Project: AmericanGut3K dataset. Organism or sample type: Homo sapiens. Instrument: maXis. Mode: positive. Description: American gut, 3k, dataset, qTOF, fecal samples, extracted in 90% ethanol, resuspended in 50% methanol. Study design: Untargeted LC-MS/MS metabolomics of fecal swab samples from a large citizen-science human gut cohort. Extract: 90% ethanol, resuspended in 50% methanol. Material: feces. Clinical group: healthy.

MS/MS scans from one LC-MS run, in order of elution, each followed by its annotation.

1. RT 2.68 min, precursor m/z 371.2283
strong (>30%): 89.0595 [C4H9O2+] 133.0860 [C6H13O3+] 177.1127 [C8H17O4+] 371.2274 [C16H35O9+ (precursor)]
medium (5-30%): 134.0891 221.1390 [C10H21O5+] 283.1757 [C12H27O7+] 327.2024 [C14H31O8+]
weak (<5%): 178.1173
Interpretation: The ion is C16H35O9+. Likely class: Organooxygen compounds.

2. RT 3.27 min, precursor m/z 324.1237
strong (>30%): 324.1216 [C19H18NO4+ (precursor)]
medium (5-30%): 266.0814 [C16H12NO3+] 280.0970 [C17H14NO3+] 292.0969 [C18H14NO3+] 294.0755 [C17H12NO4+] 308.0900 [C18H14NO4+] 309.0965 310.1008
weak (<5%): 80.9481 118.9200 119.0849 [C9H11+] 133.9729 139.0988 144.0573 158.0646 180.0357 181.0647 [C13H9O+] 189.0728 223.0913 229.0739 234.0624 235.0776 235.1212 237.0936 249.0865 251.0492 251.1007 263.0740 267.0815 281.0963 284.8823 289.1741 294.0489 295.0681 315.8884 318.8635
Interpretation: The ion is C19H18NO4+.

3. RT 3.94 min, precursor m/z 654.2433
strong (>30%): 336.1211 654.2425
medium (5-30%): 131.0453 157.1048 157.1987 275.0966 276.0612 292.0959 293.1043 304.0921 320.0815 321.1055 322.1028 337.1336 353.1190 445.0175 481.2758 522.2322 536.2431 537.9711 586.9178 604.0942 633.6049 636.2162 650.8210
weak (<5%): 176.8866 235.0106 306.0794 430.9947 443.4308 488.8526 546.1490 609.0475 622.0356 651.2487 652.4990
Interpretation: Unassigned.

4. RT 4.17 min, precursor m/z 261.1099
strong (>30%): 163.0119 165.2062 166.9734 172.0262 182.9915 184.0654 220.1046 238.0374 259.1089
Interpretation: No confident match or formula.

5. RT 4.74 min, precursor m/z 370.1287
strong (>30%): 342.1335 [C19H20NO5+] 370.1284 [C20H20NO6+ (precursor)]
medium (5-30%): 266.0835 292.1008 294.0753 [C17H12NO4+] 308.0916 [C18H14NO4+] 309.0999 310.1082 [C18H16NO4+] 312.0863 [C17H14NO5+] 327.1112 [C18H17NO5+•] 343.1379 352.1216
weak (<5%): 250.0877 252.1021 264.1040 267.0863 278.0829 280.0966 281.1032 293.1043 295.0782 311.1073 326.1020 [C18H16NO5+]
Interpretation: C20H20NO6+; most likely C20H19NO6 as [M+H]+. No structure assigned.
Possible structures for C20H19NO6 [M+H]+ (probability): COc1ccc(C=C2c3cc4c(cc3CCN2C=O)OCO4)c(O)c1OC, p=0.08 | COc1c(O)ccc(-c2ccc3cc(O)c(O)cc3c2N(C)C=O)c1OC (in silico), p=0.04 | none of these, p=0.88

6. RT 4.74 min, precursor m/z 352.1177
strong (>30%): 352.1180 [C20H18NO5+ (precursor)]
medium (5-30%): 294.1130 [C18H16NO3+] 322.0703 [C18H12NO5+] 322.1053 [C19H16NO4+] 336.0862 [C19H14NO5+] 337.0952 [C19H15NO5+•]
weak (<5%): 174.7920 180.0784 [C10H12O3+•] 220.0762 [C15H10NO+] 223.0704 223.0974 251.0519 251.0931 [C16H13NO2+•] 263.0616 264.0663 [C16H10NO3+] 266.0828 278.0815 [C17H12NO3+] 279.0810 290.0871 291.0903 292.0613 [C17H10NO4+] 294.0507 [C17H10O5+•] 294.0793 295.1129 304.0669 306.0732 307.0498 307.0852 [C18H13NO4+•] 308.0902 [C18H14NO4+] 319.0849 [C19H13NO4+•] 320.0923 [C19H14NO4+] 321.0631 321.0900 323.0750 323.1083 338.1014
Interpretation: C20H18NO5+; most likely C20H17NO5 as [M+H]+. No structure assigned.

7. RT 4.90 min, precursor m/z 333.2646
strong (>30%): 279.2331 [C18H31O2+]
medium (5-30%): 95.0825 113.0970 123.1173 [C9H15+] 133.1019 [C10H13+] 135.1184 165.1256 187.1346 201.1484 [C11H21O3+] 280.2330 297.2399 [C18H33O3+] 298.2487
weak (<5%): 81.0667 93.0693 97.1015 119.0843 127.1102 137.1306 145.1283 147.1138 149.1297 163.1123 169.1222 227.1949 243.2135 261.2205 278.0808
Interpretation: C18H37O5+; most likely C18H36O5 as [M+H]+. No structure assigned. Likely class: Fatty Acyls.
Possible structures for C18H36O5 [M+H]+ (probability): 10,11,12-trihydroxyoctadecanoic acid, CCCCCCC(O)C(O)C(O)CCCCCCCCC(=O)O, p=0.09 | 9,11,12-trihydroxyoctadecanoic acid, CCCCCCC(O)C(O)CC(O)CCCCCCCC(=O)O, p=0.04 | 9,10,12-trihydroxyoctadecanoic acid, CCCCCCC(O)CC(O)C(O)CCCCCCCC(=O)O, p=0.04 | Isophloionolic acid, O=C(O)CCCCCCCC(O)C(O)CCCCCCCCO, p=0.03 | none of these, p=0.80

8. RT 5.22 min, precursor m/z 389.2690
strong (>30%): 325.2537 [C23H33O+] 371.2579 [C24H35O3+]
medium (5-30%): 145.1011 [C11H13+] 147.1171 [C11H15+] 199.1491 213.1627 [C16H21+] 307.2449 326.2575 335.2370 [C24H31O+] 353.2481 [C24H33O2+] 354.2500 372.2600 389.2674 [C24H37O4+ (precursor)]
weak (<5%): 157.1010 197.1339 211.1490
Interpretation: The ion is C24H37O4+. Likely class: Steroids and steroid derivatives.

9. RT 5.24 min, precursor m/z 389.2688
strong (>30%): 325.2530 [C23H33O+] 371.2582 [C24H35O3+]
medium (5-30%): 145.1018 [C11H13+] 147.1171 [C11H15+] 307.2419 [C23H31+] 326.2560 335.2377 [C24H31O+] 353.2477 [C24H33O2+] 372.2620 389.2686 [C24H37O4+ (precursor)]
weak (<5%): 197.1331 199.1477 [C15H19+] 213.1636 [C16H21+] 354.2519 373.2640
Interpretation: The ion is C24H37O4+. Likely class: Steroids and steroid derivatives.

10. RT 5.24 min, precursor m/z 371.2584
strong (>30%): 147.1173 [C11H15+] 325.2530 [C23H33O+] 353.2472 [C24H33O2+] 371.2594 [C24H35O3+ (precursor)]
medium (5-30%): 119.0852 [C9H11+] 133.1002 [C10H13+] 145.1008 [C11H13+] 148.1201 157.1005 [C12H13+] 159.1163 [C12H15+] 161.1278 165.1253 173.1313 [C13H17+] 187.1500 197.1341 199.1481 [C15H19+] 211.1484 [C16H19+] 213.1636 [C16H21+] 225.1625 [C17H21+] 229.1594 [C16H21O+] 243.1387 [C16H19O2+] 307.2424 [C23H31+] 308.2484 326.2557 335.2391 336.2400 354.2510
weak (<5%): 143.0870 149.1300 182.1097 183.1167 [C14H15+] 195.1169 [C15H15+] 201.1286 245.1549 295.2034 [C21H27O+] 301.2176
Interpretation: The ion is C24H35O3+.

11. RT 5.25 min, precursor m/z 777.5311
strong (>30%): 325.2525 [C23H33O+] 371.2585 [C24H35O3+] 389.2687 [C24H37O4+]
medium (5-30%): 307.2423 [C23H31+] 326.2554 353.2490 [C24H33O2+] 354.2525 372.2621 390.2714
weak (<5%): 147.1170 [C11H15+] 165.1272 213.1658 335.2346 [C24H31O+] 373.2664 391.2783
Interpretation: The ion is C48H73O8+. Likely class: Steroids and steroid derivatives.

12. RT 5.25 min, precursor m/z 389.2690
strong (>30%): 325.2528 [C23H33O+] 371.2585 [C24H35O3+]
medium (5-30%): 145.1012 [C11H13+] 147.1172 [C11H15+] 199.1493 213.1653 326.2565 335.2378 [C24H31O+] 353.2477 [C24H33O2+] 372.2617 389.2698 [C24H37O4+ (precursor)]
weak (<5%): 157.1019 159.1168 197.1321 211.1490 307.2420 [C23H31+] 354.2509 373.2626
Interpretation: The ion is C24H37O4+. Likely class: Steroids and steroid derivatives.

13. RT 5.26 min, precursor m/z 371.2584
strong (>30%): 147.1164 [C11H15+] 325.2534 [C23H33O+] 371.2574 [C24H35O3+ (precursor)]
medium (5-30%): 145.1014 [C11H13+] 161.1330 [C12H17+] 171.1184 199.1472 [C15H19+] 213.1662 229.1568 [C16H21O+] 307.2421 [C23H31+] 326.2585 335.2370 [C24H31O+] 353.2485 [C24H33O2+] 355.2647
weak (<5%): 107.0842 109.1060 119.0840 121.1004 [C9H13+] 130.0759 133.1011 135.1168 146.1070 149.0983 157.1009 [C12H13+] 159.1193 160.1190 169.0982 197.1342 209.1312 [C16H17+] 211.1467 [C16H19+] 225.1642 [C17H21+] 277.1968 308.2533 325.2028 336.2433
Interpretation: The ion is C24H35O3+. Likely class: Steroids and steroid derivatives.

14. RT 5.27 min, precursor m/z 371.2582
strong (>30%): 147.1166 [C11H15+] 325.2509 [C23H33O+] 353.2467 [C24H33O2+] 371.2567 [C24H35O3+ (precursor)]
medium (5-30%): 119.0875 133.1008 [C10H13+] 143.0841 145.1008 [C11H13+] 146.1070 156.0731 159.1178 161.1316 [C12H17+] 165.1296 171.1165 [C13H15+] 183.1130 193.1248 196.1231 197.1447 199.1466 [C15H19+] 213.1619 214.1692 229.1746 231.1708 241.1929 243.1449 255.2139 273.3082 277.1980 280.2166 291.2103 [C22H27+] 307.2388 311.2418 326.2635 327.2634 335.2412 336.2484
Interpretation: The ion is C24H35O3+.

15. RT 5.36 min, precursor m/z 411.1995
strong (>30%): 411.1992 [C19H32NaO8+ (precursor)]
medium (5-30%): 149.1331 [C11H17+] 351.1767 [C17H28NaO6+] 409.2165
weak (<5%): 80.9961 [C4HO2+] 93.0680 107.0866 107.9810 111.0801 [C7H11O+] 111.1188 116.9929 119.0863 [C9H11+] 121.0999 [C9H13+] 132.0749 133.0626 [C7H10NaO+] 135.1187 150.1385 165.1067 209.1443 231.1712 [C14H24NaO+] 235.1497 247.1276 258.2330 259.0024 269.1732 279.1721 291.1602 [C17H23O4+] 319.1807 327.0338 349.1971 [C18H30NaO5+] 352.1781 373.1394 384.0968 405.1286 405.1707 409.3015
Interpretation: C19H32NaO8+; most likely C19H32O8 as [M+Na]+. No structure assigned. Likely class: Carboxylic acids and derivatives.

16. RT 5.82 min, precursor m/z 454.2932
strong (>30%): 313.2753 314.2783
medium (5-30%): 81.0617 123.1175 [C9H15+] 127.1466 140.1061 [C8H14NO+] 141.0548 [C7H9O3+] 142.0766 145.1022 224.9631 249.1788 257.2517 275.1965 276.2659 307.1997 335.2263 438.2663 452.2195
weak (<5%): 122.0593 [C7H8NO+] 131.0882 171.0106 177.1312 215.1748 216.0599 281.9404 297.0942 305.1657 371.1612 382.0797 398.1706 409.1837 430.2086 437.1836 437.2605 448.1618 452.1678
Interpretation: [M+H]+ of LPE 16:0, C21H44NO7P (rule-based lipid annotation). Branching and the place of the chain on the backbone are not determined.

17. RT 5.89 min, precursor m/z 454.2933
strong (>30%): 313.2737 [C19H37O3+] 454.2943 [C21H45NO7P+ (precursor)]
medium (5-30%): 282.2781 [C18H36NO+] 314.2786 393.2377 [C19H38O6P+] 436.2807 [C21H43NO6P+] 437.2863
weak (<5%): 216.0618 [C5H15NO6P+]
Interpretation: [M+H]+ of LPE 16:0, C21H44NO7P (rule-based lipid annotation).

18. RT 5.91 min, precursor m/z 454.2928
strong (>30%): 313.2743 [C19H37O3+] 454.2929 [C21H45NO7P+ (precursor)]
medium (5-30%): 282.2808 314.2769 393.2404 [C19H38O6P+] 436.2839 [C21H43NO6P+] 437.2873
weak (<5%): 142.0259 216.0647 315.2815
Interpretation: [M+H]+ of LPE 16:0, C21H44NO7P (rule-based lipid annotation). The spectrum gives chain length, not branching or attachment site.
